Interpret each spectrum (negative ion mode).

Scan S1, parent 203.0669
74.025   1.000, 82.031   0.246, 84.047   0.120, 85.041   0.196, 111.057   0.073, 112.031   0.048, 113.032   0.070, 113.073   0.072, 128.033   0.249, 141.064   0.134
Ion formula C7H11N2O5-; adduct and structure open. Likely class: Carboxylic acids and derivatives. (p = 1.00). Eluted at 426 s.
Peak assignments: 74.025: C2H4NO2- | 82.031: C4H4NO- | 85.041: C3H5N2O- | 111.057: C5H7N2O- (C2H4O4 lost) | 113.073: C5H9N2O- (C2H2O4 lost)

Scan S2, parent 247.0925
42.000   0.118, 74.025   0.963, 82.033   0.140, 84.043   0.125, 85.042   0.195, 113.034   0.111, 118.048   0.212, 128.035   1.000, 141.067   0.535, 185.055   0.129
Ion formula C9H15N2O6-; adduct and structure open. (p = 1.00). Eluted at 423 s.
Peak assignments: 74.025: C2H4NO2- | 85.042: C3H5N2O- | 128.035: C5H6NO3- | 141.067: C6H9N2O2- | 185.055: C7H9N2O4- (C2H6O2 lost)

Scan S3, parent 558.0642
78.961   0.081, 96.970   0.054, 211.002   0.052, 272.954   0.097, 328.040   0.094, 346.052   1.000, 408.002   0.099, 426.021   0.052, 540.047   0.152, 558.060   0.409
Adenosine 5'-diphosphoribose, C15H23N5O14P2, [M-H]-, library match (level 2). SMILES Nc1ncnc2c1ncn2C1OC(COP(=O)(O)OP(=O)(O)OCC(O)C(O)C(O)C=O)C(O)C1O Regioisomers cannot be ruled out by MS2. Eluted at 436 s.
Peak assignments: 96.970: H2O4P- dihydrogen phosphate | 558.060: C15H22N5O14P2- (precursor)

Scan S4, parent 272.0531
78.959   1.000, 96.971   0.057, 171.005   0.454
Ion C7H15NO8P-, likely [M-H]- of C7H16NO8P; structure open. (p = 0.99). Eluted at 417 s.
Peak assignments: 78.959: O3P- | 171.005: C3H8O6P-

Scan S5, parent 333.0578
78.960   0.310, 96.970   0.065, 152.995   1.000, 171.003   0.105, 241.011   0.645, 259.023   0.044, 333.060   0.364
Ion C9H18O11P-, likely [M-H]- of C9H19O11P; structure open. (p = 1.00). Eluted at 440 s.
Ranked candidates for C9H19O11P [M-H]-: Glycerylphosphoinositol, O=P(O)(OCC(O)CO)OC1C(O)C(O)C(O)C(O)C1O 49% | O=P(O)(OCC(O)CO)OC1OC(CO)C(O)C(O)C1O 7% | O=P(O)(OC(CO)CO)OC1C(O)C(O)C(O)C(O)C1O (in silico) 3% | other 41%
Peak assignments: 78.960: O3P- | 96.970: H2O4P- | 152.995: C3H6O5P- | 241.011: C6H10O8P- (C3H8O3 lost) | 259.023: C6H12O9P- (C3H6O2 lost) | 333.060: C9H18O11P- (precursor)

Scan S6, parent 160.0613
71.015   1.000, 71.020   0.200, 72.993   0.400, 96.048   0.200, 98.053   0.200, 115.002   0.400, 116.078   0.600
Ion C6H10NO4-, likely [M-H]- of C6H11NO4; structure open. (p = 0.94). Eluted at 415 s.
Ranked candidates for C6H11NO4 [M-H]-: 2-(dimethylamino)butanedioic acid, CN(C)C(CC(=O)O)C(=O)O 14% | CN(C)C(=O)CC(O)C(=O)O (in silico) 12% | 2-(ethylamino)butanedioic acid, CCNC(CC(=O)O)C(=O)O 7% | CN(C)C(=O)C(O)CC(=O)O (in silico) 3% | other 64%
Peak assignments: 71.015: C3H3O2- (C3H7NO2 lost) | 72.993: C2HO3- (C4H9NO lost) | 115.002: C4H3O4- (C2H7N lost)

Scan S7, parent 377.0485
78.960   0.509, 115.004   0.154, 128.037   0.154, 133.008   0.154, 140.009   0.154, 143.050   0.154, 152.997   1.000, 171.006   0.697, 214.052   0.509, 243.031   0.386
Ion formula C10H18O13P-; adduct and structure open. This ion alone may not settle the call. (p = 0.92). Eluted at 430 s.
Peak assignments: 78.960: O3P- | 115.004: C4H3O4- | 143.050: C10H7O- | 152.997: C3H6O5P- | 171.006: C3H8O6P-

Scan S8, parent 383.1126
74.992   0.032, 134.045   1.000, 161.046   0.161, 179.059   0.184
C14H20N6O5S, [M-H]-: S-adenosylhomocysteine or an isomer (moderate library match). Nc1ncnc2c1ncn2C1OC(CSCCC(N)C(=O)O)C(O)C1O. Eluted at 382 s.
Peak assignments: 74.992: C2H3OS- | 134.045: C4H8NO4-

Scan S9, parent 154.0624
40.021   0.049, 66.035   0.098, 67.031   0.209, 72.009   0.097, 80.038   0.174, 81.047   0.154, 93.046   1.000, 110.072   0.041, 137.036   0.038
Level 2: histidine | C6H9N3O2 | [M-H]- | NC(Cc1cnc[nH]1)C(=O)O. Eluted at 382 s.
Peak assignments: 66.035: C4H4N- (C2H4N2O2 lost) | 67.031: C3H3N2- (C3H5NO2 lost) | 72.009: C2H2NO2- (C4H6N2 lost) | 81.047: C4H5N2- (C2H3NO2 lost) | 93.046: C5H5N2- (CH3NO2 lost) | 110.072: C5H8N3- (CO2 lost) | 137.036: C6H5N2O2- (NH3 lost)

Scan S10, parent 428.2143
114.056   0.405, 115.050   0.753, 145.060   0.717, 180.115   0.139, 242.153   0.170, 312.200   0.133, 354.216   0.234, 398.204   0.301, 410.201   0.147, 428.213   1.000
Ion C18H30N5O7-, likely [M-H]- of C18H31N5O7; structure open. (p = 0.91). Eluted at 411 s.
Peak assignments: 114.056: C5H8NO2- | 115.050: C4H7N2O2- | 354.216: C16H28N5O4- (C2H2O3 lost) | 398.204: C17H28N5O6- (CH2O lost) | 410.201: C18H28N5O6- (H2O lost) | 428.213: C18H30N5O7- (precursor)

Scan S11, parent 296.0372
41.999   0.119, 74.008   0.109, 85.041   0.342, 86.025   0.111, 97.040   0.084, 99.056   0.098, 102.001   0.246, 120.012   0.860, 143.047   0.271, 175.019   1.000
[M-H]- of C8H15N3O5S2. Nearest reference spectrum Cystinylglycine, NC(CSSCC(N)C(=O)NCC(=O)O)C(=O)O; the fit is partial, so an isomer is as likely. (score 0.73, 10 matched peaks). Eluted at 434 s.
Peak assignments: 74.008: C2H4NS- | 85.041: C3H5N2O- | 86.025: C3H4NO2- | 97.040: C4H5N2O- | 102.001: C3H4NOS- | 120.012: C3H6NO2S- | 143.047: C5H7N2O3- | 175.019: C5H7N2O3S-

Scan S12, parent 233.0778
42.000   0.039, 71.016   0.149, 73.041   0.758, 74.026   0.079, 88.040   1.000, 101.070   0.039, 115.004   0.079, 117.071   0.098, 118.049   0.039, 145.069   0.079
Ion C8H13N2O6-, likely [M-H]- of C8H14N2O6; structure open. (p = 0.95). Eluted at 428 s.
Ranked candidates for C8H14N2O6 [M-H]-: Thr-Asp, CC(O)C(N)C(=O)NC(CC(=O)O)C(=O)O 53% | other 47%
Peak assignments: 73.041: C2H5N2O- | 74.026: C2H4NO2- | 88.040: C3H6NO2- | 115.004: C4H3O4-

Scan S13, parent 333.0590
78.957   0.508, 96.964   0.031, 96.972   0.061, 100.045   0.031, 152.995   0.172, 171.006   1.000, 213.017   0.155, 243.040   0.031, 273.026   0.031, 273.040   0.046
Ion C9H18O11P-, likely [M-H]- of C9H19O11P; structure open. (p = 0.92). Eluted at 412 s.
Ranked candidates for C9H19O11P [M-H]-: Glycerylphosphoinositol, O=P(O)(OCC(O)CO)OC1C(O)C(O)C(O)C(O)C1O 10% | O=P(O)(OCC(O)CO)OC1OC(CO)C(O)C(O)C1O 3% | other 87%
Peak assignments: 152.995: C3H6O5P- | 171.006: C3H8O6P- | 213.017: C5H10O7P- | 273.040: C7H14O9P- (C2H4O2 lost)

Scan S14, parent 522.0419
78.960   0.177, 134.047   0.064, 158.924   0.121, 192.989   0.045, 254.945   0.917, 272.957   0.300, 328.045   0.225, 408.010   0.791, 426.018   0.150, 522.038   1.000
Ion C15H18N5O12P2-, likely [M-H]- of C15H19N5O12P2; structure open. Likely class: Purine nucleotides. (p = 0.99). Eluted at 436 s.
Ranked candidates for C15H19N5O12P2 [M-H]-: Nc1ncnc2c1ncn2C1OC(COP(=O)(O)OP(=O)(O)OCC2C=CC(=O)O2)C(O)C1O (in silico) 16% | other 84%
Peak assignments: 78.960: O3P- | 522.038: C15H18N5O12P2- (precursor)

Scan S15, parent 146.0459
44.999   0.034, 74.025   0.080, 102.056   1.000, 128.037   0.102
[M-H]-, C5H9NO4, NC(CCC(=O)O)C(=O)O, glutamic acid [level 2]. Eluted at 400 s.
Peak assignments: 44.999: CHO2- | 74.025: C2H4NO2- glycinate | 102.056: C4H8NO2- (CO2 lost) | 128.037: C5H6NO3- (H2O lost)

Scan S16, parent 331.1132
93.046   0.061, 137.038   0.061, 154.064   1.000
[2M+Na-2H]-, C6H9N3O2, NC(Cc1cnc[nH]1)C(=O)O, histidine [level 2]. Eluted at 393 s.
Peak assignments: 93.046: C5H5N2- | 154.064: C9H9NNa-

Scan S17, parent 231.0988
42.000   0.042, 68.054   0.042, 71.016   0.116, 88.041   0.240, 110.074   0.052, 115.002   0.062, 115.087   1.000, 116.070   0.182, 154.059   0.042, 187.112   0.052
Ion C9H15N2O5-, likely [M-H]- of C9H16N2O5; structure open. (p = 0.99). Eluted at 412 s.
Ranked candidates for C9H16N2O5 [M-H]-: H-val-asp-oh, CC(C)C(N)C(=O)NC(CC(=O)O)C(=O)O 35% | other 65%
Peak assignments: 88.041: C3H6NO2- | 115.002: C4H3O4- | 115.087: C5H11N2O-

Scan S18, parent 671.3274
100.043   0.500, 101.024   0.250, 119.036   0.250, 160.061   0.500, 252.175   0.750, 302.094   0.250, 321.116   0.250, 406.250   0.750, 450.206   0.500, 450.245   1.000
Precursor ion composition C37H46F3N2O6-; no structure assigned. Eluted at 412 s.
Peak assignments: 101.024: C4H5O3- | 119.036: C4H7O4- | 160.061: C6H10NO4-

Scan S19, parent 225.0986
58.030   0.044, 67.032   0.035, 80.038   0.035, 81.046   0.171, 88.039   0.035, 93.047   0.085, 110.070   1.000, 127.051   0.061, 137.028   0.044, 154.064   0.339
[M-H]-, C9H14N4O3, NCCC(O)=NC(Cc1cnc[nH]1)C(=O)O, Carnosine [level 2]. Eluted at 419 s.
Peak assignments: 58.030: C2H4NO- | 81.046: C4H5N2- | 127.051: C5H7N2O2- (C4H6N2O lost)

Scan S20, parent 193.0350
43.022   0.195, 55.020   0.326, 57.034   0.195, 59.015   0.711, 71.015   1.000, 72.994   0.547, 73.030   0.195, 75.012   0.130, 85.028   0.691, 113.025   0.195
Ion formula C6H9O7-; adduct and structure open. Likely class: Organooxygen compounds. (p = 1.00). Eluted at 392 s.
Peak assignments: 55.020: C3H3O- | 57.034: C3H5O- | 71.015: C3H3O2- | 72.994: C2HO3- | 73.030: C3H5O2- | 113.025: C5H5O3- (CH4O4 lost)

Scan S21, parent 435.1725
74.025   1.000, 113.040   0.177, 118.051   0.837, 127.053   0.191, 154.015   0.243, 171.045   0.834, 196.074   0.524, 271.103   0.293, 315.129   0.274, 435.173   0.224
Ion C16H27N4O10-, likely [M-H]- of C16H28N4O10; structure open. (p = 0.98). Eluted at 411 s.
Ranked candidates for C16H28N4O10 [M-H]-: CC(=O)NC1C(NC(=O)CC(N)C(=O)NC(C(=O)O)C(C)O)OC(CO)C(O)C1O (in silico) 11% | other 89%
Peak assignments: 74.025: C2H4NO2- | 113.040: C9H5- | 118.051: C4H8NO3- | 154.015: C6H4NO4- | 171.045: C11H7O2- | 435.173: C16H27N4O10- (precursor)

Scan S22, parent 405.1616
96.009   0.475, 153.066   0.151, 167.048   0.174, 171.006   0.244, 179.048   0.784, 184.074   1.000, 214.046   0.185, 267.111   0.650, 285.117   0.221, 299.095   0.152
Ion C15H25N4O9-, likely [M-H]- of C15H26N4O9; structure open. (p = 0.92). Eluted at 431 s.
Ranked candidates for C15H26N4O9 [M-H]-: CC(=O)NC1C(NC(=O)CC(NC(=O)C(C)N)C(=O)O)OC(CO)C(O)C1O (in silico) 19% | other 81%
Peak assignments: 96.009: C4H2NO2- | 153.066: C7H9N2O2- | 179.048: C8H7N2O3- | 214.046: C7H8N3O5-

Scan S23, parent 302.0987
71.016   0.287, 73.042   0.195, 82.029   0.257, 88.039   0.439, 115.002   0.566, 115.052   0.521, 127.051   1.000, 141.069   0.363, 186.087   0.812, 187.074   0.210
Ion C11H16N3O7-, likely [M-H]- of C11H17N3O7; structure open. Likely class: Carboxylic acids and derivatives. (p = 1.00). Eluted at 411 s.
Ranked candidates for C11H17N3O7 [M-H]-: CC(=O)NC(CCC(N)=O)C(=O)NC(CC(=O)O)C(=O)O (in silico) 21% | other 79%
Peak assignments: 73.042: C2H5N2O- | 82.029: C4H4NO- | 88.039: C3H6NO2- | 115.052: C4H7N2O2- | 127.051: C5H7N2O2- | 186.087: C7H12N3O3- | 187.074: C7H11N2O4-

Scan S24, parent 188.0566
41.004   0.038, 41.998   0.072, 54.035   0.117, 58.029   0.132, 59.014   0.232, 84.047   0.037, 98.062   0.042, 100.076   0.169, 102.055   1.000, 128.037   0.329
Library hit: N-acetyl-dl-glutamic acid; C7H11NO5; [M-H]-; CC(=O)NC(CCC(=O)O)C(=O)O. Eluted at 397 s.
Peak assignments: 41.004: C2HO- | 41.998: CNO- cyanate | 54.035: C3H4N- | 58.029: C2H4NO- | 59.014: C2H3O2- acetate or sugar cross-ring ion | 98.062: C5H8NO- (C2H2O4 lost) | 100.076: C5H10NO- (C2O4 lost) | 102.055: C4H8NO2- (C3H2O3 lost) | 128.037: C5H6NO3- (C2H4O2 lost)

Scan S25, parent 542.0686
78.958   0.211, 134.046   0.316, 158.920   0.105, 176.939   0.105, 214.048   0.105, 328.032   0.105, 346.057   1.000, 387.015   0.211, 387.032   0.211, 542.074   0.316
Ion formula C15H22N5O13P2-; adduct and structure open. (p = 0.96). Eluted at 391 s.
Peak assignments: 78.958: O3P- | 134.046: C4H8NO4- | 542.074: C15H22N5O13P2- (precursor)

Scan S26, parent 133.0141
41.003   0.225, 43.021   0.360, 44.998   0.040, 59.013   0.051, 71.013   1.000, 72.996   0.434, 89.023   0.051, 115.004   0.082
Putatively Malic acid (C4H6O5, [M-H]-): O=C(O)CC(O)C(=O)O. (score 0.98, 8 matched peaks). Eluted at 422 s.
Peak assignments: 41.003: C2HO- (C2H4O4 lost) | 44.998: CHO2- (C3H4O3 lost) | 59.013: C2H3O2- acetate or sugar cross-ring ion | 71.013: C3H3O2- (CH2O3 lost) | 115.004: C4H3O4- (H2O lost)

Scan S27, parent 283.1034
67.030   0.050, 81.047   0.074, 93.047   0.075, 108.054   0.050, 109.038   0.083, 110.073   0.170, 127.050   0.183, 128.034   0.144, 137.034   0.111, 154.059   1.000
Ion C11H15N4O5-, likely [M-H]- of C11H16N4O5; structure open. (p = 0.99). Eluted at 434 s.
Ranked candidates for C11H16N4O5 [M-H]-: gamma-Glu-His, NC(CCC(=O)NC(Cc1cnc[nH]1)C(=O)O)C(=O)O 50% | other 50%
Peak assignments: 67.030: C3H3N2- | 110.073: C5H8N3- | 137.034: C6H5N2O2-

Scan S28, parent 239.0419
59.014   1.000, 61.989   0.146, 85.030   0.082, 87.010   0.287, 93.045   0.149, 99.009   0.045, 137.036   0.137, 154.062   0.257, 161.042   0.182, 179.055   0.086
Ion formula C7H11O9-; adduct and structure open. This ion alone may not settle the call. (p = 0.93). Eluted at 389 s.
Peak assignments: 59.014: C2H3O2- | 85.030: C4H5O2- | 87.010: C3H3O3- | 99.009: C4H3O3-

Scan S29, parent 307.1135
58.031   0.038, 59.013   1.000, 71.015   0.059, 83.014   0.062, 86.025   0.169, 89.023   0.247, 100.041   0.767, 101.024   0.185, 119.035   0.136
Ion C11H19N2O8-, likely [M-H]- of C11H20N2O8; structure open. (p = 0.91). Eluted at 417 s.
Ranked candidates for C11H20N2O8 [M-H]-: Tn Antigen, CC(=O)NC1C(OCC(N)C(=O)O)OC(CO)C(O)C1O 25% | other 75%
Peak assignments: 59.013: C2H3O2- | 71.015: C3H3O2- | 83.014: C4H3O2- | 86.025: C3H4NO2- | 89.023: C3H5O3- | 100.041: C4H6NO2- | 101.024: C4H5O3- | 119.035: C4H7O4-

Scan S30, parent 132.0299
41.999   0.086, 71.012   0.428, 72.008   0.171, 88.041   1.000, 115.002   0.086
Ion formula C4H6NO4-; adduct and structure open. (p = 1.00). Eluted at 406 s.
Peak assignments: 41.999: CNO- (C3H6O3 lost) | 72.008: C2H2NO2- (C2H4O2 lost) | 88.041: C3H6NO2- (CO2 lost) | 115.002: C4H3O4- (NH3 lost)

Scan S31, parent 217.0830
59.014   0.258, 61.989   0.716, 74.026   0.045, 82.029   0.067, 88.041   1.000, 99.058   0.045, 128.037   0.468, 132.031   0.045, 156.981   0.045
Ion formula C8H13N2O5-; adduct and structure open. (p = 1.00). Eluted at 412 s.
Peak assignments: 59.014: C2H3O2- | 74.026: C2H4NO2- | 82.029: C4H4NO- | 88.041: C3H6NO2- | 99.058: C4H7N2O- | 128.037: C5H6NO3- (C3H7NO2 lost) | 132.031: C4H6NO4- (C4H7NO lost)

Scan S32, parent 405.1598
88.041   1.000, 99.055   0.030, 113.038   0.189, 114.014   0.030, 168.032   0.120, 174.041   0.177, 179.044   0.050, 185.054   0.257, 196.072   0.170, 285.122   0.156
Ion C15H25N4O9-, likely [M-H]- of C15H26N4O9; structure open. (p = 0.97). Eluted at 403 s.
Ranked candidates for C15H26N4O9 [M-H]-: CC(=O)NC1C(NC(=O)CC(N)C(=O)NC(C)C(=O)O)OC(CO)C(O)C1O (in silico) 16% | other 84%
Peak assignments: 88.041: C3H6NO2- | 113.038: C9H5- | 168.032: C7H6NO4- | 174.041: C6H8NO5- | 196.072: C8H10N3O3-

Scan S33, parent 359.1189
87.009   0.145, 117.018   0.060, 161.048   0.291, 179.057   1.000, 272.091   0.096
Ion formula C12H23O12-; adduct and structure open. (p = 0.99). Eluted at 382 s.
Peak assignments: 87.009: C3H3O3- | 117.018: C4H5O4- | 179.057: C6H11O6-

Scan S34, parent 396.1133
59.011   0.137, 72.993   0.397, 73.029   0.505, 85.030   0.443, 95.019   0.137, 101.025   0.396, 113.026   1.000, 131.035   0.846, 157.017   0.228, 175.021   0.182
Ion C14H22NO12-, likely [M-H]- of C14H23NO12; structure open. (p = 0.97). Eluted at 422 s.
Peak assignments: 72.993: C2HO3- | 73.029: C3H5O2- | 85.030: C4H5O2- | 101.025: C4H5O3- | 131.035: C5H7O4-

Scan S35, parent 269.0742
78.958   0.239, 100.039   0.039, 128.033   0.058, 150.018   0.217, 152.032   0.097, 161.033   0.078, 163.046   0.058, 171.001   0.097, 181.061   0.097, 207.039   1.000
Ion C9H14N2NaO6-, likely [M+Na-2H]- of C9H16N2O6; structure open. This ion alone may not settle the call. (p = 0.93). Eluted at 422 s.
Peak assignments: 128.033: C3H7NNaO3- | 152.032: C5H7NNaO3- | 161.033: C6H6N2NaO2- | 171.001: C3H4N2NaO5- (C6H10O lost) | 181.061: C8H9N2O3- (CH5NaO3 lost) | 207.039: C7H8N2NaO4- (C2H6O2 lost)

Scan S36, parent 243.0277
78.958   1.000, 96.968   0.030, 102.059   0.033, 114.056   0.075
Ion C6H12O8P-, likely [M-H]- of C6H13O8P; structure open. (p = 0.93). Eluted at 426 s.
Peak assignments: 78.958: O3P-

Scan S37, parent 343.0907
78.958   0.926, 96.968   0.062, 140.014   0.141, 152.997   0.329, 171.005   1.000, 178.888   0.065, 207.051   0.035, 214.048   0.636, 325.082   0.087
Ion C10H20N2O9P-, likely [M-H]- of C10H21N2O9P; structure open. (p = 0.97). Eluted at 432 s.
Ranked candidates for C10H21N2O9P [M-H]-: NC(CCC(=O)NCCOP(=O)(O)OCC(O)CO)C(=O)O (in silico) 20% | NC(=O)CCC(NCCOP(=O)(O)OCC(O)CO)C(=O)O (in silico) 3% | other 77%
Peak assignments: 78.958: O3P- | 96.968: H2O4P- | 152.997: C3H6O5P- | 171.005: C5H3N2O5- | 214.048: C5H13NO6P- | 325.082: C10H18N2O8P- (H2O lost)

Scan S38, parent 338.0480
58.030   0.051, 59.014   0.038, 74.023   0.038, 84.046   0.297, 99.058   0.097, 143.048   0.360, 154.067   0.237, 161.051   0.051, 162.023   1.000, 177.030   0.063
Ion C10H16N3O6S2-, likely [M-H]- of C10H17N3O6S2; structure open. (p = 0.91). Eluted at 389 s.
Ranked candidates for C10H17N3O6S2 [M-H]-: CC(=O)NC(CSSCC(N)C(=O)NCC(=O)O)C(=O)O (in silico) 22% | other 78%
Peak assignments: 58.030: C2H4NO- | 84.046: C4H6NO- | 99.058: C4H7N2O- | 162.023: C5H8NO3S- | 177.030: C8H5N2O3-

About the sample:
Source: Homo sapiens
Acquired on: ABI Sciex 6600 TripleTOF
This injection: strain: PLC/PRF/5 (PLC) hepatocellular carcinoma cell line; genotype: wild type; material: Cultured cells; chromatography: HILIC; ACQUITY UPLC BEH Amide (100 x 2.1mm,1.7um)
Dataset: A Mammalian Conserved Circular RNA CircLARP2 Regulates Hepatocellular Carcinoma Metastasis and Lipid Metabolism (Part 1)
